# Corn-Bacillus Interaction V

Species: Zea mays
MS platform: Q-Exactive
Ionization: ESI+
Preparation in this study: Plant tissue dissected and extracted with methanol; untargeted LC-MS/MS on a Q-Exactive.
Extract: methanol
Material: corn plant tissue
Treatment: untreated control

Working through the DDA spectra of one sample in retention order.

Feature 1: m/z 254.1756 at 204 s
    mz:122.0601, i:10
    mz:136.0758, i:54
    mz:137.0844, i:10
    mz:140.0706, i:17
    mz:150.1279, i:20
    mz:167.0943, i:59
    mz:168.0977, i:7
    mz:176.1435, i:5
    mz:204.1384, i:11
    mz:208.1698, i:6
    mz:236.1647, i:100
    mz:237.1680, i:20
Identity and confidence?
Ion C14H24NO3+, likely [M+H]+ of C14H23NO3; structure open. Confidence 0.95.
Peaks:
  236.1647 C14H22NO2+ (H2O lost)
  208.1698 C13H22NO+ (CH2O2 lost)
  204.1384 C13H18NO+ (CH6O2 lost)
  176.1435 C12H18N+ (C2H6O3 lost)
  167.0943 C9H13NO2+•
  150.1279 C10H16N+
  140.0706 C7H10NO2+
  136.0758 C8H10NO+
  122.0601 C7H8NO+

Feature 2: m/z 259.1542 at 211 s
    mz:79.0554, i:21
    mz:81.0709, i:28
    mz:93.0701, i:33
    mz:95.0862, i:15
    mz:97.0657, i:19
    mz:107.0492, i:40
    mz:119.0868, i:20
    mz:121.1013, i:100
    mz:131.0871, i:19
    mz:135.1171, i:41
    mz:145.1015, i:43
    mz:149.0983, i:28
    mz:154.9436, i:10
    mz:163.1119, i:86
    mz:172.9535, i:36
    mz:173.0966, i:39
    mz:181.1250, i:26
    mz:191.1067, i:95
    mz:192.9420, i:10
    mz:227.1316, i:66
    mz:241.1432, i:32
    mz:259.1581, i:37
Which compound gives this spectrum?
Ion C13H23O5+, likely [M+H]+ of C13H22O5; structure open. Confidence 0.98.
Peaks:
  241.1432 C13H21O4+ (H2O lost)
  191.1067 C12H15O2+ (CH8O3 lost)
  173.0966 C12H13O+ (CH10O4 lost)
  163.1119 C11H15O+ (C2H8O4 lost)
  145.1015 C11H13+
  135.1171 C10H15+
  121.1013 C9H13+
  107.0492 C7H7O+
  97.0657 C6H9O+
  95.0862 C7H11+
  93.0701 C7H9+
  81.0709 C6H9+

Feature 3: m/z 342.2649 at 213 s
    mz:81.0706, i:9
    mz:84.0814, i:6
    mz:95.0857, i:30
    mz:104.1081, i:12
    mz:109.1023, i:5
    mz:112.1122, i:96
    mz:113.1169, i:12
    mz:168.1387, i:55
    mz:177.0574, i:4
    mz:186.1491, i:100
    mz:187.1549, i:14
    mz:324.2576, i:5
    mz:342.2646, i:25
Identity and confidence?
The ion is best explained as C19H36NO4+.
Peaks:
  342.2646 C19H36NO4+ (precursor)
  186.1491 C10H20NO2+
  168.1387 C10H18NO+
  112.1122 C7H14N+
  95.0857 C7H11+
  84.0814 C5H10N+
  81.0706 C6H9+

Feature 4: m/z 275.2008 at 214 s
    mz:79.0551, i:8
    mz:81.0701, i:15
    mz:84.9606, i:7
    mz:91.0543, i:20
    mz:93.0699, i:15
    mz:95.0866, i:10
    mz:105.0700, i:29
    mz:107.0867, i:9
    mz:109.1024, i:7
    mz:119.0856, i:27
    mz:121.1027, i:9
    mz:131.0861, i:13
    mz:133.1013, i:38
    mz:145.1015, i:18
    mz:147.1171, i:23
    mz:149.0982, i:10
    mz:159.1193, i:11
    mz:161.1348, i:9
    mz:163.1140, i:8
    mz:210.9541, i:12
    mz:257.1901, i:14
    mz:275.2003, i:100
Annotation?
The ion is C18H27O2+. Confidence 1.00.
Peaks:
  275.2003 C18H27O2+ (precursor)
  257.1901 C18H25O+ (H2O lost)
  147.1171 C11H15+
  145.1015 C11H13+
  133.1013 C10H13+
  131.0861 C10H11+
  119.0856 C9H11+
  105.0700 C8H9+
  95.0866 C7H11+
  93.0699 C7H9+
  91.0543 C7H7+
  81.0701 C6H9+
  79.0551 C6H7+

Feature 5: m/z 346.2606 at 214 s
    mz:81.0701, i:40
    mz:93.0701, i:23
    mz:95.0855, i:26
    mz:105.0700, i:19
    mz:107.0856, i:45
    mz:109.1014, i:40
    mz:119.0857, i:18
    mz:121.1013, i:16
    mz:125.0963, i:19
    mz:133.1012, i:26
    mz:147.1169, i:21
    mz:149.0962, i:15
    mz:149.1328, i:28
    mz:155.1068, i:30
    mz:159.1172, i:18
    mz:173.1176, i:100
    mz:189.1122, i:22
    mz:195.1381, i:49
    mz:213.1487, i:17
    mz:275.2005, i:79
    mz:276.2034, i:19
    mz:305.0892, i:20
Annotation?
Ion C18H36NO5+, likely [M+NH4]+ of C18H32O5; structure open. Confidence 0.98.
Peaks:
  275.2005 C18H27O2+ (H9NO3 lost)
  213.1487 C12H21O3+
  189.1122 C9H17O4+
  173.1176 C9H17O3+
  159.1172 C12H15+
  155.1068 C9H15O2+
  149.1328 C11H17+
  149.0962 C10H13O+
  147.1169 C11H15+
  133.1012 C10H13+
  125.0963 C8H13O+
  121.1013 C9H13+
  119.0857 C9H11+
  109.1014 C8H13+
  107.0856 C8H11+
  105.0700 C8H9+
  95.0855 C7H11+
  93.0701 C7H9+
  81.0701 C6H9+

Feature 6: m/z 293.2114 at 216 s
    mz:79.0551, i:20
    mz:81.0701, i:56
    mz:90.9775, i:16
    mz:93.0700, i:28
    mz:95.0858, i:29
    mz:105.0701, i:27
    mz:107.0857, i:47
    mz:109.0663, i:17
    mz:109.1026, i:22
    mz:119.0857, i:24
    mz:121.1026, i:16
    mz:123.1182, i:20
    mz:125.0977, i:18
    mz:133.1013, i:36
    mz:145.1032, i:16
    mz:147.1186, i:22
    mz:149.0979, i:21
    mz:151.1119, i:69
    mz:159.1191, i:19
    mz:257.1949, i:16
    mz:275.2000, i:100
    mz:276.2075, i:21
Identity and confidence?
The ion is C18H29O3+. Confidence 1.00.
Peaks:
  276.2075 C18H28O2+•
  275.2000 C18H27O2+ (H2O lost)
  151.1119 C10H15O+
  133.1013 C10H13+
  119.0857 C9H11+
  107.0857 C8H11+
  105.0701 C8H9+
  95.0858 C7H11+
  93.0700 C7H9+
  81.0701 C6H9+
  79.0551 C6H7+

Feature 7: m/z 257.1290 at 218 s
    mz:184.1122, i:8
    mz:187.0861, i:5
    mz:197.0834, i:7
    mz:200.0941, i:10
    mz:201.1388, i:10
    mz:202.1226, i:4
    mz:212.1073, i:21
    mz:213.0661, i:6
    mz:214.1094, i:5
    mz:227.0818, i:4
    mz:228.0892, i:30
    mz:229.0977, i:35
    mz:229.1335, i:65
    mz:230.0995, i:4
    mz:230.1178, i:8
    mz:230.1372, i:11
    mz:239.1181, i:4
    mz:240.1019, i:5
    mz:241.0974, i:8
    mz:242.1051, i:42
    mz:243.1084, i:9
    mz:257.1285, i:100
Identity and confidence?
The ion is C15H17N2O2+. Confidence 1.00.
Peaks:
  257.1285 C15H17N2O2+ (precursor)
  242.1051 C14H14N2O2+•
  241.0974 C14H13N2O2+ (CH4 lost)
  240.1019 C15H14NO2+ (NH3 lost)
  239.1181 C15H15N2O+ (H2O lost)
  230.1178 C14H16NO2+ (HCN lost)
  229.1335 C14H17N2O+ (CO lost)
  229.0977 C13H13N2O2+ (C2H4 lost)
  228.0892 C13H12N2O2+•
  227.0818 C13H11N2O2+ (C2H6 lost)
  213.0661 C12H9N2O2+ (C3H8 lost)
  212.1073 C14H14NO+ (CH3NO lost)
  202.1226 C13H16NO+ (C2HNO lost)
  201.1388 C13H17N2+ (C2O2 lost)
  200.0941 C12H12N2O+•
  197.0834 C13H11NO+•
  187.0861 C11H11N2O+ (C4H6O lost)
  184.1122 C13H14N+ (C2H3NO2 lost)

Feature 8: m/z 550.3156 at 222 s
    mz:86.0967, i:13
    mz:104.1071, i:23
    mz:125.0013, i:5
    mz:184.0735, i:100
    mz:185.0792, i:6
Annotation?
The ion is C26H49NO9P+. Confidence 0.92.
Peaks:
  184.0735 C5H15NO4P+
  104.1071 C5H14NO+
  86.0967 C5H12N+

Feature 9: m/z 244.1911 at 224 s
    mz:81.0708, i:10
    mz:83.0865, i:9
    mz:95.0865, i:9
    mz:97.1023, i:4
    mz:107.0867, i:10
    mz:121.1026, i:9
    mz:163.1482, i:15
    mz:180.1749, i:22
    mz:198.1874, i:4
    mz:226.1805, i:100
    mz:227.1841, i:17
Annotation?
Ion C13H26NO3+, likely [M+H]+ of C13H25NO3; structure open. Confidence 0.95.
Chance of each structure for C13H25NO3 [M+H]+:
  13-amino-13-oxotridecanoic acid, NC(=O)CCCCCCCCCCCC(=O)O (in silico) 21%
  something else 79%
Peaks:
  226.1805 C13H24NO2+ (H2O lost)
  180.1749 C12H22N+ (CH2O2 + H2O lost)
  163.1482 C12H19+ (CH7NO3 lost)
  95.0865 C7H11+
  83.0865 C6H11+
  81.0708 C6H9+

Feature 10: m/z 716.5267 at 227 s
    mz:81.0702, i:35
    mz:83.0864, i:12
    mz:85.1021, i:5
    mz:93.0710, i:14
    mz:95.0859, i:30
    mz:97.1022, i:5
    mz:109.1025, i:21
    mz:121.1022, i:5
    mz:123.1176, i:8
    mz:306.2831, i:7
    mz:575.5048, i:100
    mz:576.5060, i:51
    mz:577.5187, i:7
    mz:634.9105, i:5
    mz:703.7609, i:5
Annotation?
Lipid: PE 34:2 (C39H74NO8P, [M+H]+).
Peaks:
  577.5187 C37H69O4+
  575.5048 C37H67O4+
  123.1176 C9H15+
  121.1022 C9H13+
  97.1022 C7H13+
  95.0859 C7H11+
  85.1021 C6H13+
  83.0864 C6H11+
  81.0702 C6H9+

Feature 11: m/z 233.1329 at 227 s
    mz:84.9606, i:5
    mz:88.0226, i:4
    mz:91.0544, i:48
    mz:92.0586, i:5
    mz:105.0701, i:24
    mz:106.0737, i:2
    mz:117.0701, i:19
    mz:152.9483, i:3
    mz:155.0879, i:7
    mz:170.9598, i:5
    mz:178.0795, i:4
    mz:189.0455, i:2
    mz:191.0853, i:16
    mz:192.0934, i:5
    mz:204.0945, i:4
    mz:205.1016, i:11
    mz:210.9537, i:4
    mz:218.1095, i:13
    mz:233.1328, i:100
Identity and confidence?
The ion is C18H17+. Confidence 1.00.
Chance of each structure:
  C=CC=C1c2ccccc2CCc2ccccc21 as [M+H]+ 11%
  OCCC=C1c2ccccc2CCc2ccccc21 as [M+H-H2O]+ 3%
  something else 86%
Peaks:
  233.1328 C18H17+ (precursor)
  218.1095 C17H14+•
  205.1016 C16H13+ (C2H4 lost)
  191.0853 C15H11+ (C3H6 lost)
  117.0701 C9H9+
  105.0701 C8H9+
  91.0544 C7H7+

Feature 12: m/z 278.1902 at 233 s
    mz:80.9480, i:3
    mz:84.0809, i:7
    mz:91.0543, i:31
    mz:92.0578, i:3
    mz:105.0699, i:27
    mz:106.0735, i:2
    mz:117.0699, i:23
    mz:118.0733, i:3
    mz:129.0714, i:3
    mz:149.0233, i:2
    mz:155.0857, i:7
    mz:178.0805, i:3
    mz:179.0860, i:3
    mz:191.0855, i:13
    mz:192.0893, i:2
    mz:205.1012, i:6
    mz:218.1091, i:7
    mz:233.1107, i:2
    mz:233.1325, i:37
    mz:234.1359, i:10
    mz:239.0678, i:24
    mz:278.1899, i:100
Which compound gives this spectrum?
The ion is C20H24N+. Class: Dibenzocycloheptenes. Confidence 1.00.
Peaks:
  278.1899 C20H24N+ (precursor)
  233.1325 C18H17+ (C2H7N lost)
  218.1091 C17H14+•
  205.1012 C16H13+ (C4H11N lost)
  191.0855 C15H11+ (C5H13N lost)
  179.0860 C14H11+ (C6H13N lost)
  155.0857 C12H11+
  117.0699 C9H9+
  105.0699 C8H9+
  91.0543 C7H7+
  84.0809 C5H10N+
